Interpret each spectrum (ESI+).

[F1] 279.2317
55.0545/13% = C4H7+
67.0542/95% = C5H7+
69.0699/16% = C5H9+
79.0542/21% = C6H7+
81.0698/100% = C6H9+
91.0539/11% = C7H7+
93.0698/18% = C7H9+
95.0854/81% = C7H11+
105.0698/13% = C8H9+
107.0855/15% = C8H11+
109.1011/26% = C8H13+
121.1009/14% = C9H13+
123.1167/16% = C9H15+
124.0869/15%
135.1165/11% = C10H15+
137.1320/14% = C10H17+
149.0232/69%
201.0461/32%
204.0432/14%
219.0566/51%
261.2205/10% = C18H29O+
279.2314/66% = C18H31O2+ precursor
Identity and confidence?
The ion is C18H31O2+. Likely class: Fatty Acyls. RT 377 s.

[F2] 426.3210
81.0697/7% = C6H9+
93.0697/7% = C7H9+
95.0854/9% = C7H11+
105.0698/9% = C8H9+
107.0854/9% = C8H11+
109.1010/5% = C8H13+
119.0855/9% = C9H11+
131.0853/5% = C10H11+
133.1010/7% = C10H13+
145.1010/10% = C11H13+
147.1168/6% = C11H15+
159.1167/9% = C12H15+
171.1167/5% = C13H15+
185.1322/5% = C14H17+
199.1479/7% = C15H19+
213.1631/8% = C16H21+
227.1787/5% = C17H23+
239.1794/5%
245.1535/5%
337.2523/6% = C24H33O+
355.2622/100% = C24H35O2+
373.2728/49% = C24H37O3+
Annotation?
Level 2: cholic acid | C24H40O5 | [M+NH4]+ | OC1CCC2(C)C(C1)CC(O)C1C2CC(O)C2(C)C(C(C)CCC(=O)O)CCC12. RT 382 s.

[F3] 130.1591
57.0700/5% = C4H9+
74.0236/7%
74.0963/6% = C4H12N+
77.9986/3%
84.0443/2%
84.0807/7%
85.0646/2%
86.0962/2% = C5H12N+
87.0040/13%
88.1120/53% = C5H14N+
103.0541/2%
113.9637/2%
130.1589/100% = C8H20N+ precursor
Annotation?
The ion is C8H20N+. RT 383 s.

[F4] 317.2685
55.0544/57% = C4H7+
57.0701/26% = C4H9+
67.0542/33% = C5H7+
69.0698/100% = C5H9+
79.0540/17%
81.0697/49% = C6H9+
83.0854/56% = C6H11+
91.0540/15%
93.0697/27%
95.0854/56% = C7H11+
97.1011/54% = C7H13+
105.0697/13%
107.0856/22%
109.1010/23% = C8H13+
111.1166/22%
119.0856/17%
121.1011/17%
125.1322/15%
133.1009/13%
147.1167/13%
245.2259/32%
263.2365/42% = C18H31O+
What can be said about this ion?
Level 3: C18H36O4 | [M+H]+ | 9,10-Dihydroxystearic acid or isomer | CCCCCCCCC(O)C(O)CCCCCCCC(=O)O Chain isomers are possible. RT 385 s.

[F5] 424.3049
55.0544/4% = C4H7+
67.0543/6% = C5H7+
81.0698/9% = C6H9+
93.0697/8% = C7H9+
95.0856/8% = C7H11+
105.0695/8% = C8H9+
107.0854/6% = C8H11+
109.1013/4%
119.0854/8% = C9H11+
121.1008/4% = C9H13+
131.0856/5% = C10H11+
133.1012/5% = C10H13+
145.1005/6% = C11H13+
157.1009/5% = C12H13+
159.1166/8% = C12H15+
185.1326/4% = C14H17+
211.1473/6% = C16H19+
335.2362/10% = C24H31O+
353.2467/29% = C24H33O2+
371.2570/100% = C24H35O3+
389.2686/7%
424.3066/14% = C24H42NO5+ precursor
Which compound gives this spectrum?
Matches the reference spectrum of 3-Dehydrocholic acid. Formula C24H38O5, ion [M+NH4]+, structure CC(CCC(=O)O)C1CCC2C3C(O)CC4CC(=O)CCC4(C)C3CC(O)C12C. RT 386 s.

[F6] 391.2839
67.0542/17% = C5H7+
79.0541/17% = C6H7+
81.0698/30% = C6H9+
93.0697/22% = C7H9+
95.0854/30% = C7H11+
105.0699/27% = C8H9+
107.0855/30% = C8H11+
109.1009/19% = C8H13+
119.0856/20% = C9H11+
121.1011/16% = C9H13+
131.0856/17% = C10H11+
133.1012/20% = C10H13+
145.1010/68% = C11H13+
149.1323/19% = C11H17+
159.1164/20% = C12H15+
199.1471/19% = C15H19+
213.1643/18% = C16H21+
215.1790/16% = C16H23+
309.2572/88% = C23H33+
337.2520/30% = C24H33O+
355.2626/100% = C24H35O2+
373.2734/62% = C24H37O3+
Best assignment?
The ion is C24H39O4+. RT 389 s.

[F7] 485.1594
67.0542/11% = C5H7+
79.0541/11% = C6H7+
81.0333/12% = C5H5O+
81.0697/14% = C6H9+
93.0697/12% = C7H9+
95.0854/14% = C7H11+
107.0490/64% = C7H7O+
107.0853/11% = C8H11+
109.0283/36% = C6H5O2+
121.0646/19% = C8H9O+
165.0180/59% = C8H5O4+
177.0179/72% = C9H5O4+
183.0285/17% = C8H7O5+
195.0285/92% = C9H7O5+
253.0487/13% = C15H9O4+
271.0596/22% = C15H11O5+
273.0747/13% = C15H13O5+
285.0752/26% = C16H13O5+
297.0750/39% = C17H13O5+
379.1165/57% = C22H19O6+
391.1164/100% = C23H19O6+
467.3142/9%
Which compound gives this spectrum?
Ion C29H25O7+, likely [M+H]+ of C29H24O7; structure open. RT 391 s.

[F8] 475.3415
55.0544/33% = C4H7+
67.0543/45% = C5H7+
69.0698/32% = C5H9+
81.0698/69% = C6H9+
93.0698/63% = C7H9+
95.0855/59% = C7H11+
97.0647/40% = C6H9O+
105.0697/59% = C8H9+
107.0854/100% = C8H11+
109.1012/32% = C8H13+
119.0855/47% = C9H11+
121.1009/52% = C9H13+
133.1009/33% = C10H13+
135.1170/34% = C10H15+
145.1010/71% = C11H13+
147.1166/34% = C11H15+
159.1168/34% = C12H15+
163.1112/46% = C11H15O+
205.1221/77% = C13H17O2+
223.1312/39%
439.3220/46%
457.3328/70%
Annotation?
The ion is C29H47O5+. RT 391 s.

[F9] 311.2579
55.0544/40% = C4H7+
67.0542/85% = C5H7+
69.0698/38% = C5H9+
71.0855/23% = C5H11+
79.0541/36% = C6H7+
81.0697/100% = C6H9+
83.0855/23% = C6H11+
91.0540/20% = C7H7+
93.0697/48% = C7H9+
95.0853/69% = C7H11+
99.0802/21% = C6H11O+
105.0696/18% = C8H9+
107.0853/31% = C8H11+
109.1011/37% = C8H13+
113.0959/19% = C7H13O+
119.0856/17% = C9H11+
121.1009/28% = C9H13+
133.1010/23% = C10H13+
261.2205/19% = C18H29O+
275.1998/44%
279.2312/71% = C18H31O2+
293.2108/45%
Which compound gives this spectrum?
The ion is C19H35O3+. RT 391 s.

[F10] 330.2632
55.0544/52% = C4H7+
67.0542/79% = C5H7+
69.0697/29% = C5H9+
71.0855/33% = C5H11+
79.0542/33% = C6H7+
81.0697/81% = C6H9+
83.0854/35% = C6H11+
91.0541/25% = C7H7+
93.0697/37% = C7H9+
95.0854/57% = C7H11+
97.1010/55% = C7H13+
99.0802/46% = C6H11O+
105.0695/20% = C8H9+
107.0854/37% = C8H11+
109.1012/29% = C8H13+
119.0853/22% = C9H11+
121.1011/24% = C9H13+
125.0958/45% = C8H13O+
151.1109/20% = C10H15O+
189.1118/55% = C9H17O4+
277.2152/100% = C18H29O2+
295.2264/43% = C18H31O3+
Which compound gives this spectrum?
The ion is C18H36NO4+. RT 392 s.

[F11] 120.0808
91.0541/4% = C7H7+
92.0578/3%
93.0697/8% = C7H9+
103.0541/29% = C8H7+
118.0734/1%
120.0808/100%
Annotation?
The ion is C8H10N+. RT 394 s.

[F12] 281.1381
55.0180/4%
55.0544/9% = C4H7+
57.0337/18% = C3H5O+
61.0285/12% = C2H5O2+
67.0543/4%
69.0334/56% = C4H5O+
79.0542/5% = C6H7+
81.0333/7% = C5H5O+
81.0697/4% = C6H9+
83.0490/16% = C5H7O+
85.0283/15% = C4H5O2+
91.0387/8% = C3H7O3+
91.0541/10% = C7H7+
99.0439/4%
105.0697/6% = C8H9+
107.0854/80% = C8H11+
111.0440/8% = C6H7O2+
119.0854/11% = C9H11+
129.0544/11% = C6H9O3+
135.0803/100% = C9H11O+
147.0650/11% = C6H11O4+
263.1636/4%
What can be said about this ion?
The ion is C15H21O5+. RT 394 s.
Possible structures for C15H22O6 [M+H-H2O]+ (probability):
  27% Cc1ccc(C2OC(CO)C(O)C(C(O)CO)O2)cc1C
  9% Cc1ccc(C2OCC(O)C(C(O)C(O)CO)O2)cc1C
  7% Cc1ccc(C2OCC(O)C(C(O)C(O)CO)O2)c(C)c1
  57% none of these

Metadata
Species: Mus musculus
Mass spectrometer: Q Exactive
Project: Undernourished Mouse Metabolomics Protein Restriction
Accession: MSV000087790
